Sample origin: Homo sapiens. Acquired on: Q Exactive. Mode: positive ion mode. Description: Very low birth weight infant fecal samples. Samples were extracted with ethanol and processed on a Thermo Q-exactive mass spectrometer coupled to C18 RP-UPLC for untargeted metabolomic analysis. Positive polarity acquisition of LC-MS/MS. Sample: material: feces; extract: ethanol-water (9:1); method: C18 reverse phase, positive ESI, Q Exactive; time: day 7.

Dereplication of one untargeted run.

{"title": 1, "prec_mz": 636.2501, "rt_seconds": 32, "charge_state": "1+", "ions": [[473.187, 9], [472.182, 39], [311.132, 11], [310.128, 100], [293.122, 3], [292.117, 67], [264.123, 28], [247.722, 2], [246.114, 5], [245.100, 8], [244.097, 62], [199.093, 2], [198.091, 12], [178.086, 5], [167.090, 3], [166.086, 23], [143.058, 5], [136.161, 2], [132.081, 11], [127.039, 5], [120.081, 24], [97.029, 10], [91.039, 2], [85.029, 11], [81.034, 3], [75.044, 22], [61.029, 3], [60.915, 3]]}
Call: C27H42NO16+; most likely C27H41NO16 as [M+H]+. No structure assigned.
Peak formulas, by exact mass: 75.044: C3H7O2+; 85.029: C4H5O2+; 97.029: C5H5O2+; 120.081: C8H10N+; 127.039: C6H7O3+; 132.081: C9H10N+; 166.086: C9H12NO2+; 178.086: C10H12NO2+; 198.091: C13H12NO+; 244.097: C14H14NO3+; 246.114: C14H16NO3+; 264.123: C14H18NO4+; 292.117: C15H18NO5+; 310.128: C15H20NO6+; 472.182: C21H30NO11+

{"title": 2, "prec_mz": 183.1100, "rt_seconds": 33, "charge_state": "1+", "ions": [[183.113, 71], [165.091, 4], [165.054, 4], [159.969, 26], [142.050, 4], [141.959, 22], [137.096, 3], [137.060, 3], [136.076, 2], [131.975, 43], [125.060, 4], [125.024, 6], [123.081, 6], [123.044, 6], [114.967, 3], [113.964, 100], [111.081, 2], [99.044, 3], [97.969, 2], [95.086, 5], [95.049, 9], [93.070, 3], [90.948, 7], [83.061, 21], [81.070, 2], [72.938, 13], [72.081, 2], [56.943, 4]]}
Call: Unknown.

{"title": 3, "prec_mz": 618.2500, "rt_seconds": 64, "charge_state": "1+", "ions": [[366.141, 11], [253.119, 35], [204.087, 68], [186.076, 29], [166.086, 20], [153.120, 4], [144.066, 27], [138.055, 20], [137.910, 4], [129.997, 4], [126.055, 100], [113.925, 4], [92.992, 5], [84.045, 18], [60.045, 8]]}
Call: C26H40N3O14+; most likely C26H39N3O14 as [M+H]+. No structure assigned. Likely class: Carboxylic acids and derivatives.
Peak formulas, by exact mass: 60.045: C2H6NO+; 84.045: C4H6NO+; 126.055: C6H8NO2+; 138.055: C7H8NO2+; 144.066: C6H10NO3+; 166.086: C9H12NO2+; 186.076: C8H12NO4+; 204.087: C8H14NO5+; 253.119: C12H17N2O4+; 366.141: C14H24NO10+

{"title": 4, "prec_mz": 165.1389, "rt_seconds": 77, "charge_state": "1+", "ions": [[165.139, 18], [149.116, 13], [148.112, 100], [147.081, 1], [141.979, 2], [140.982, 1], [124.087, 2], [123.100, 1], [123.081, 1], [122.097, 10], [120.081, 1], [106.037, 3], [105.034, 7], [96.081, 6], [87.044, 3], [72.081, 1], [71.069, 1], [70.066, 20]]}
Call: Composition C10H17N2+; not identified further.
Peak formulas, by exact mass: 70.066: C4H8N+ (C6H9N lost); 96.081: C6H10N+ (C4H7N lost); 122.097: C8H12N+ (C2H5N lost); 148.112: C10H14N+ (NH3 lost); 165.139: C10H17N2+ precursor

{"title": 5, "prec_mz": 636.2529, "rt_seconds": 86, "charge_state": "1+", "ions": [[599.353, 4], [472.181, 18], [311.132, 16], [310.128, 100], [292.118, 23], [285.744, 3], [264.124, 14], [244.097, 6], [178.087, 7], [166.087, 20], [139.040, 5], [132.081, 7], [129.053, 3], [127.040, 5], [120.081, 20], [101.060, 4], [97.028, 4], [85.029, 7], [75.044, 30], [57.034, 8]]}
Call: C27H42NO16+; most likely C27H41NO16 as [M+H]+. No structure assigned.
Peak formulas, by exact mass: 57.034: C3H5O+; 75.044: C3H7O2+; 85.029: C4H5O2+; 120.081: C8H10N+; 127.040: C6H7O3+; 132.081: C9H10N+; 139.040: C7H7O3+; 166.087: C9H12NO2+; 178.087: C10H12NO2+; 244.097: C14H14NO3+; 264.124: C14H18NO4+; 292.118: C15H18NO5+; 310.128: C15H20NO6+; 472.181: C21H30NO11+

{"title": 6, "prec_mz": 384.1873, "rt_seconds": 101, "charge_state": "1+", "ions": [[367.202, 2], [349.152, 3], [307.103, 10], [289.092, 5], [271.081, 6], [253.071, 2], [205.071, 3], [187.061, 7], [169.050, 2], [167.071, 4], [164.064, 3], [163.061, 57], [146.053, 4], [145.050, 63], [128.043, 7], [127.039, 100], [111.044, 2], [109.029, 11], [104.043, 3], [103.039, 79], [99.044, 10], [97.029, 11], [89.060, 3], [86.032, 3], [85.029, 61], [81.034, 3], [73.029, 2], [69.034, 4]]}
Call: C15H30NO10+; most likely C15H26O10 as [M+NH4]+. No structure assigned.
Peak formulas, by exact mass: 69.034: C4H5O+; 85.029: C4H5O2+; 97.029: C5H5O2+; 99.044: C5H7O2+; 103.039: C4H7O3+; 109.029: C6H5O2+; 127.039: C6H7O3+; 145.050: C6H9O4+; 163.061: C6H11O5+; 187.061: C8H11O5+; 271.081: C12H15O7+; 289.092: C12H17O8+ (C3H13NO2 lost); 307.103: C12H19O9+ (C3H11NO lost)
Candidates for C15H26O10 [M+NH4]+, with the chance of each: CC(C)OC1OC(COC(=O)CC(C)(O)CC(=O)O)C(O)C(O)C1O 22%; CC(C)OC1OC(CO)C(OC(=O)CC(C)(O)CC(=O)O)C(O)C1O 13%; not listed 65%

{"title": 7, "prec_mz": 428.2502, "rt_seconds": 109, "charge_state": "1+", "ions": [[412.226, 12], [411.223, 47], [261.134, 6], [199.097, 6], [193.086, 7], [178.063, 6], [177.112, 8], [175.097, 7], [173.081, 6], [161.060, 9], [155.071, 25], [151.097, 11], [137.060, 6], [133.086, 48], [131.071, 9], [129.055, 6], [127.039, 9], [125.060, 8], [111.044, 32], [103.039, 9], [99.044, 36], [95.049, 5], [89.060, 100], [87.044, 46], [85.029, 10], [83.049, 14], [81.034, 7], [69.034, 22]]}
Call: C18H38NO10+; most likely C18H34O10 as [M+NH4]+. No structure assigned.
Peak formulas, by exact mass: 69.034: C4H5O+; 81.034: C5H5O+; 83.049: C5H7O+; 85.029: C4H5O2+; 87.044: C4H7O2+; 89.060: C4H9O2+; 95.049: C6H7O+; 99.044: C5H7O2+; 103.039: C4H7O3+; 111.044: C6H7O2+; 125.060: C7H9O2+; 127.039: C6H7O3+; 129.055: C6H9O3+; 131.071: C6H11O3+; 133.086: C6H13O3+; 137.060: C8H9O2+; 151.097: C6H15O4+; 155.071: C8H11O3+; 161.060: C10H9O2+; 173.081: C8H13O4+; 175.097: C8H15O4+; 177.112: C8H17O4+; 193.086: C11H13O3+; 199.097: C10H15O4+; 411.223: C18H35O10+ (NH3 lost)

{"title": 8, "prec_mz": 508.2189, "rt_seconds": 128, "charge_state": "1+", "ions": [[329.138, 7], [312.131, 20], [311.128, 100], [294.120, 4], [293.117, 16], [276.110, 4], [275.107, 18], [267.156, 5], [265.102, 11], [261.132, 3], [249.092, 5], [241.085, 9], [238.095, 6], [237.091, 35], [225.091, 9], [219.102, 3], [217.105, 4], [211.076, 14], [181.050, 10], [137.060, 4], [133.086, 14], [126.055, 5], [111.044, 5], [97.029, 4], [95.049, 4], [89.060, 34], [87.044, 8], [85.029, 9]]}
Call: C25H34NO10+; most likely C25H30O10 as [M+NH4]+. No structure assigned.
Peak formulas, by exact mass: 85.029: C4H5O2+; 87.044: C4H7O2+; 89.060: C4H9O2+; 111.044: C6H7O2+; 133.086: C6H13O3+; 181.050: C9H9O4+; 211.076: C14H11O2+; 225.091: C15H13O2+; 237.091: C16H13O2+; 241.085: C15H13O3+; 249.092: C17H13O2+; 265.102: C21H13+; 275.107: C19H15O2+; 311.128: C19H19O4+; 329.138: C19H21O5+

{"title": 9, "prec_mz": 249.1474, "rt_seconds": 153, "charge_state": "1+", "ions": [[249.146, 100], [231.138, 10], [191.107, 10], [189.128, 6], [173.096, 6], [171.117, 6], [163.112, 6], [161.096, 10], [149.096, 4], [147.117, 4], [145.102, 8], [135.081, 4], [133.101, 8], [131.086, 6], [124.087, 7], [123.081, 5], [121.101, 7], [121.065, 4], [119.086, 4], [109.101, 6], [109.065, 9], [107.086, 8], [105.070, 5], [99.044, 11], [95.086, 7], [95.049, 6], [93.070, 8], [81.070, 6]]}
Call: Unknown.

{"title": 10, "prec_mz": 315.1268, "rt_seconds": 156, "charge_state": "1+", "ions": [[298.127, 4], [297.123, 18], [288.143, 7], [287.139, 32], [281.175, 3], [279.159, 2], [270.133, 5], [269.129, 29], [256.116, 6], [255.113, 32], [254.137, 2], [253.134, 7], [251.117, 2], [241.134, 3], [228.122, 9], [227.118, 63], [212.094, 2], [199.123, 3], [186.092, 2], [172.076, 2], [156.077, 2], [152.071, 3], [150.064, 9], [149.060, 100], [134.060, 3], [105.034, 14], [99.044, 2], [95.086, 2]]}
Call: No confident match or formula.

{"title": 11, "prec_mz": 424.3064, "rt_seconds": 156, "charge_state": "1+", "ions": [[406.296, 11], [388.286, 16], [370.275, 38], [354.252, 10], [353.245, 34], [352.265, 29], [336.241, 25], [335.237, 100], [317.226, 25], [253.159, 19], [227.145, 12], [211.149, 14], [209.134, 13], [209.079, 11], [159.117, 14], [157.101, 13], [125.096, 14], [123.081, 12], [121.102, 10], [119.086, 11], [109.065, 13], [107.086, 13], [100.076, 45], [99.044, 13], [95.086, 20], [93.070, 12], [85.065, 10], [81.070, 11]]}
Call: Composition C24H42NO5+; not identified further.
Peak formulas, by exact mass: 81.070: C6H9+; 85.065: C5H9O+; 93.070: C7H9+; 95.086: C7H11+; 99.044: C5H7O2+; 100.076: C5H10NO+; 107.086: C8H11+; 109.065: C7H9O+; 119.086: C9H11+; 121.102: C9H13+; 123.081: C8H11O+; 125.096: C8H13O+; 157.101: C12H13+; 159.117: C12H15+; 209.134: C16H17+; 211.149: C16H19+; 227.145: C16H19O+; 335.237: C24H31O+ (H11NO4 lost); 352.265: C24H34NO+ (H8O4 lost); 370.275: C24H36NO2+ (3 H2O lost); 388.286: C24H38NO3+ (2 H2O lost); 406.296: C24H40NO4+ (H2O lost)
Candidates, with the chance of each: 7-Ketodeoxycholic acid, CC(CCC(=O)O)C1CCC2C3C(=O)CC4CC(O)CCC4(C)C3CC(O)C12C as [M+NH4]+ 7%; CC(CCC(N)=O)C1CCC2C3C(O)C(O)C4CC(O)CCC4(C)C3CC(O)C12C as [M+H]+ (in silico) 6%; CC(CCC(=O)O)C1CCC2C3C(CC(O)C12C)C1(C)CCC(O)CC1CC3(N)O as [M+H]+ 4%; not listed 83%

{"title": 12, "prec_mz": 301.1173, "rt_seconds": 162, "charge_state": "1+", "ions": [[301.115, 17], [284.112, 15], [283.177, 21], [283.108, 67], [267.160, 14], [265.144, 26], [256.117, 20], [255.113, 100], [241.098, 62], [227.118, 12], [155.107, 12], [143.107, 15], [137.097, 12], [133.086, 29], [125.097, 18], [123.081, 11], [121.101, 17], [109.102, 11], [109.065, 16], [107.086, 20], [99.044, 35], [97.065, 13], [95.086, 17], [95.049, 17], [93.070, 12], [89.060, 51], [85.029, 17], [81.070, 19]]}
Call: C16H17N2O4+; most likely C16H16N2O4 as [M+H]+. No structure assigned.
Peak formulas, by exact mass: 81.070: C6H9+; 85.029: C4H5O2+; 93.070: C7H9+; 95.049: C6H7O+; 95.086: C7H11+; 97.065: C6H9O+; 99.044: C5H7O2+; 107.086: C8H11+; 109.065: C7H9O+; 109.102: C8H13+; 121.101: C9H13+; 123.081: C8H11O+; 125.097: C8H13O+; 137.097: C9H13O+; 227.118: C14H15N2O+ (C2H2O3 lost); 241.098: C14H13N2O2+ (C2H4O2 lost); 255.113: C15H15N2O2+ (CH2O2 lost); 283.108: C16H15N2O3+ (H2O lost); 301.115: C16H17N2O4+ precursor

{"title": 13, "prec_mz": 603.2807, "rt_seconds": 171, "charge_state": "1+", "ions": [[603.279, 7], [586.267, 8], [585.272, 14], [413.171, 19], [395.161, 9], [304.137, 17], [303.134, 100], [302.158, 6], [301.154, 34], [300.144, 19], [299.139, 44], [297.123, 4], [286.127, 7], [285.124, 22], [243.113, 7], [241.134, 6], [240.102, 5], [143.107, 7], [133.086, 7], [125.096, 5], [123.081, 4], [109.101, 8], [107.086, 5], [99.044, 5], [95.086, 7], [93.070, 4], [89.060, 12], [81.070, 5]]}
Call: C33H39N4O7+; most likely C33H38N4O7 as [M+H]+. No structure assigned.
Peak formulas, by exact mass: 81.070: C6H9+; 95.086: C7H11+; 99.044: C5H7O2+; 107.086: C8H11+; 109.101: C8H13+; 125.096: C8H13O+; 143.107: C8H15O2+; 240.102: C15H14NO2+; 241.134: C15H17N2O+; 243.113: C14H15N2O2+; 285.124: C16H17N2O3+; 297.123: C17H17N2O3+; 299.139: C17H19N2O3+; 301.154: C17H21N2O3+; 303.134: C16H19N2O4+; 395.161: C22H23N2O5+; 413.171: C22H25N2O6+; 585.272: C33H37N4O6+ (H2O lost); 603.279: C33H39N4O7+ precursor
Candidates for C33H38N4O7 [M+H]+, with the chance of each: CCC1=C(C)C(=CC2=NC(=Cc3[nH]c(C=C4NC(=O)C(C)=C4CCO)c(C)c3CCC(=O)O)C(CCC(=O)O)=C2C)NC1=O 30%; not listed 70%

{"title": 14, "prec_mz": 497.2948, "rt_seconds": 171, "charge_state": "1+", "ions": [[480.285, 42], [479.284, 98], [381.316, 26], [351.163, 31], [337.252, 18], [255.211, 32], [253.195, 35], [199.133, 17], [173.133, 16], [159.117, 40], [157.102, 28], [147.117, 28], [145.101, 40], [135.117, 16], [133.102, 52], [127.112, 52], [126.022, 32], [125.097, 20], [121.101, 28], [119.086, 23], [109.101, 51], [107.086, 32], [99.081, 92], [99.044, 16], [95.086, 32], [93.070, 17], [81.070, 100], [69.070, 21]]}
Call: Formula C23H44O11 ([M+H]+), rings plus double bonds: 2. No structure assigned.
Peak formulas, by exact mass: 69.070: C5H9+; 81.070: C6H9+; 93.070: C7H9+; 95.086: C7H11+; 99.044: C5H7O2+; 99.081: C6H11O+; 107.086: C8H11+; 109.101: C8H13+; 119.086: C9H11+; 121.101: C9H13+; 125.097: C8H13O+; 127.112: C8H15O+; 133.102: C10H13+; 135.117: C10H15+; 145.101: C11H13+; 147.117: C11H15+; 157.102: C12H13+; 159.117: C12H15+; 173.133: C13H17+; 199.133: C11H19O3+; 253.195: C19H25+; 255.211: C19H27+; 351.163: C15H27O9+; 479.284: C23H43O10+ (H2O lost)

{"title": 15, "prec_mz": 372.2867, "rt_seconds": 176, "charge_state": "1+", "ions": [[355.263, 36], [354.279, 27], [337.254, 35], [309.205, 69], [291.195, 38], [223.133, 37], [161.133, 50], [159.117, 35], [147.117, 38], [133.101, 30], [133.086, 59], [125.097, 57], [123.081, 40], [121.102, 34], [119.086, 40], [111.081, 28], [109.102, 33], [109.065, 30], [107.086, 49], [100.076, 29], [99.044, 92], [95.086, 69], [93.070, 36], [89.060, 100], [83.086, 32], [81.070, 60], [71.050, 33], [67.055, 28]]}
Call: Best formula C19H37N3O4 as [M+H]+; not identified further.
Peak formulas, by exact mass: 67.055: C5H7+; 71.050: C4H7O+; 81.070: C6H9+; 83.086: C6H11+; 93.070: C7H9+; 95.086: C7H11+; 99.044: C5H7O2+; 100.076: C5H10NO+; 107.086: C8H11+; 109.065: C7H9O+; 109.102: C8H13+; 111.081: C7H11O+; 119.086: C9H11+; 121.102: C9H13+; 123.081: C8H11O+; 125.097: C8H13O+; 133.101: C10H13+; 147.117: C11H15+; 159.117: C12H15+; 161.133: C12H17+

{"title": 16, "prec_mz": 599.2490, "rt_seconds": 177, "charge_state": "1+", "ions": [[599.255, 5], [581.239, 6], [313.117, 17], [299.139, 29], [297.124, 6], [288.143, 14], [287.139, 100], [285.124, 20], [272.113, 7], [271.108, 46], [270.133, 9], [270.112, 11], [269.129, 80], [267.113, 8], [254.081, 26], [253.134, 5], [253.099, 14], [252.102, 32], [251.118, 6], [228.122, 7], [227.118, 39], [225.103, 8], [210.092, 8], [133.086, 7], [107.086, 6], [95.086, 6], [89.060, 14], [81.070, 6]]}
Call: C33H35N4O7+; most likely C33H34N4O7 as [M+H]+. No structure assigned.
Peak formulas, by exact mass: 81.070: C6H9+; 95.086: C7H11+; 107.086: C8H11+; 210.092: C14H12NO+; 225.103: C14H13N2O+; 227.118: C14H15N2O+; 251.118: C16H15N2O+; 252.102: C16H14NO2+; 253.099: C15H13N2O2+; 253.134: C16H17N2O+; 254.081: C15H12NO3+; 267.113: C16H15N2O2+; 269.129: C16H17N2O2+; 270.112: C16H16NO3+; 271.108: C15H15N2O3+; 285.124: C16H17N2O3+; 287.139: C16H19N2O3+; 297.124: C17H17N2O3+; 299.139: C17H19N2O3+; 313.117: C17H17N2O4+; 581.239: C33H33N4O6+ (H2O lost); 599.255: C33H35N4O7+ precursor
Candidates for C33H34N4O7 [M+H]+, with the chance of each: C=CC1=C(C)C(=Cc2[nH]c(C(=O)c3[nH]c(C=C4NC(=O)C(C)=C4C=C)c(C)c3CCC(=O)O)c(CCC(=O)O)c2C)NC1=O 45%; not listed 55%

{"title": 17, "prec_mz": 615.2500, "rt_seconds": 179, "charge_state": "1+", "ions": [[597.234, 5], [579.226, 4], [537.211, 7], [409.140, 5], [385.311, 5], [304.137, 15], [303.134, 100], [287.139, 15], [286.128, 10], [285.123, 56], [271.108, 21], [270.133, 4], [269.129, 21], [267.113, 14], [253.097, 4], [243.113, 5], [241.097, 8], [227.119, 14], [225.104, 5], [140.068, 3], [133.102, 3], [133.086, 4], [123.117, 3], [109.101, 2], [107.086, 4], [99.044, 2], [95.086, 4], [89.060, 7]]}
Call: Not annotated.

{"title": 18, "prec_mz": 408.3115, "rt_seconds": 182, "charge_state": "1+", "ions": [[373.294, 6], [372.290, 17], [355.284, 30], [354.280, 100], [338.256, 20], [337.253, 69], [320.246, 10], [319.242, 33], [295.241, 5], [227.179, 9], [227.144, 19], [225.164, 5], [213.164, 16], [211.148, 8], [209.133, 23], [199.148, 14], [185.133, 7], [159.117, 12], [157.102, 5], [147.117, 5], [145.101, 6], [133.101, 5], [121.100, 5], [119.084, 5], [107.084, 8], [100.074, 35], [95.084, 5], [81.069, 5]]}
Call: C24H42NO4+; most likely C24H41NO4 as [M+H]+. No structure assigned.
Peak formulas, by exact mass: 133.101: C10H13+; 145.101: C11H13+; 147.117: C11H15+; 157.102: C12H13+; 159.117: C12H15+; 185.133: C14H17+; 199.148: C15H19+; 209.133: C16H17+; 211.148: C16H19+; 213.164: C16H21+; 295.241: C22H31+; 319.242: C24H31+ (H11NO4 lost); 337.253: C24H33O+ (H9NO3 lost); 354.280: C24H36NO+ (3 H2O lost); 372.290: C24H38NO2+ (2 H2O lost)
Candidates for C24H41NO4 [M+H]+, with the chance of each: CC(CCC(N)=O)C1CCC2C3C(O)CC4CC(O)CCC4(C)C3CC(O)C12C 45%; CC(CCC(=O)O)C1CCC2C3C(O)CC4CC(N)CCC4(C)C3CC(O)C12C 5%; not listed 50%

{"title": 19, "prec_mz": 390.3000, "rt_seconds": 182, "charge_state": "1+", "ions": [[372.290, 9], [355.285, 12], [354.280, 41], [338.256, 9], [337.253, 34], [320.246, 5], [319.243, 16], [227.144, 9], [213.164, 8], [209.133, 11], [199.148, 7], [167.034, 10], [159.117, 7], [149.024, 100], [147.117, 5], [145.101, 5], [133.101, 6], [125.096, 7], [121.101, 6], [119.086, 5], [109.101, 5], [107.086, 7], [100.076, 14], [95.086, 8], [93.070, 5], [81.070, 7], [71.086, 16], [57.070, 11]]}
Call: Composition C24H40NO3+; not identified further.
Peak formulas, by exact mass: 57.070: C4H9+; 71.086: C5H11+; 81.070: C6H9+; 93.070: C7H9+; 95.086: C7H11+; 100.076: C5H10NO+; 107.086: C8H11+; 109.101: C8H13+; 119.086: C9H11+; 121.101: C9H13+; 125.096: C8H13O+; 133.101: C10H13+; 145.101: C11H13+; 147.117: C11H15+; 149.024: C8H5O3+; 159.117: C12H15+; 199.148: C15H19+; 209.133: C16H17+; 213.164: C16H21+; 319.243: C24H31+ (H9NO3 lost); 337.253: C24H33O+ (2 H2O + NH3 lost); 354.280: C24H36NO+ (2 H2O lost); 372.290: C24H38NO2+ (H2O lost)

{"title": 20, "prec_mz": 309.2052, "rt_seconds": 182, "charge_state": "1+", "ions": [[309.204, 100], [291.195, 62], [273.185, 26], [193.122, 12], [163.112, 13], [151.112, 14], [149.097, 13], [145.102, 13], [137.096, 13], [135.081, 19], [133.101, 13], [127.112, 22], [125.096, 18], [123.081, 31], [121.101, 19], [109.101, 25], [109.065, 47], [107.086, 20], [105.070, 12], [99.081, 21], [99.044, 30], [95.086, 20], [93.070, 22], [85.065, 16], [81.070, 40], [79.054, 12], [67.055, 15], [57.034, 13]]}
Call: No confident match or formula.

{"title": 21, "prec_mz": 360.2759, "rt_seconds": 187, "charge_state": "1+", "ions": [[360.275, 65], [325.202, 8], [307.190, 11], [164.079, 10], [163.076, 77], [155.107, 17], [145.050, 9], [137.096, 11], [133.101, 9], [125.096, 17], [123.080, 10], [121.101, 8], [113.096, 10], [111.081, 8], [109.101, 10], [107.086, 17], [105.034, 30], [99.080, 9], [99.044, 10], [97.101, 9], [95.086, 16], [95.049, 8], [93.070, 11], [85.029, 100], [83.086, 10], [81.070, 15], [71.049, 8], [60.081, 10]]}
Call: CAR 12:0;O, C19H37NO5, [M+H]+; acylcarnitine by its class-specific fragments.
Peak formulas, by exact mass: 60.081: C3H10N+; 71.049: C4H7O+; 81.070: C6H9+; 83.086: C6H11+; 85.029: C4H5O2+; 93.070: C7H9+; 95.049: C6H7O+; 95.086: C7H11+; 97.101: C7H13+; 99.044: C5H7O2+; 99.080: C6H11O+; 105.034: C7H5O+; 107.086: C8H11+; 109.101: C8H13+; 111.081: C7H11O+; 113.096: C7H13O+; 121.101: C9H13+; 123.080: C8H11O+; 125.096: C8H13O+; 133.101: C10H13+; 137.096: C9H13O+; 145.050: C6H9O4+; 155.107: C9H15O2+; 163.076: C10H11O2+; 360.275: C19H38NO5+ precursor

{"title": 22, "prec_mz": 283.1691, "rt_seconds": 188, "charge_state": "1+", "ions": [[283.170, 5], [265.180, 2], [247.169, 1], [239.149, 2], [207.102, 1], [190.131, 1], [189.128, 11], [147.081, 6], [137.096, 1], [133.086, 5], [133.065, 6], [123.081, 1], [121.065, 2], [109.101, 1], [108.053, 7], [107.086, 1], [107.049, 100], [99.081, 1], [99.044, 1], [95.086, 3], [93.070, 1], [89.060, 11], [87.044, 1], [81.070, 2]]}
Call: Composition C19H23O2+; not identified further.
Peak formulas, by exact mass: 107.049: C7H7O+; 133.065: C9H9O+; 147.081: C10H11O+; 189.128: C13H17O+ (C6H6O lost); 283.170: C19H23O2+ precursor
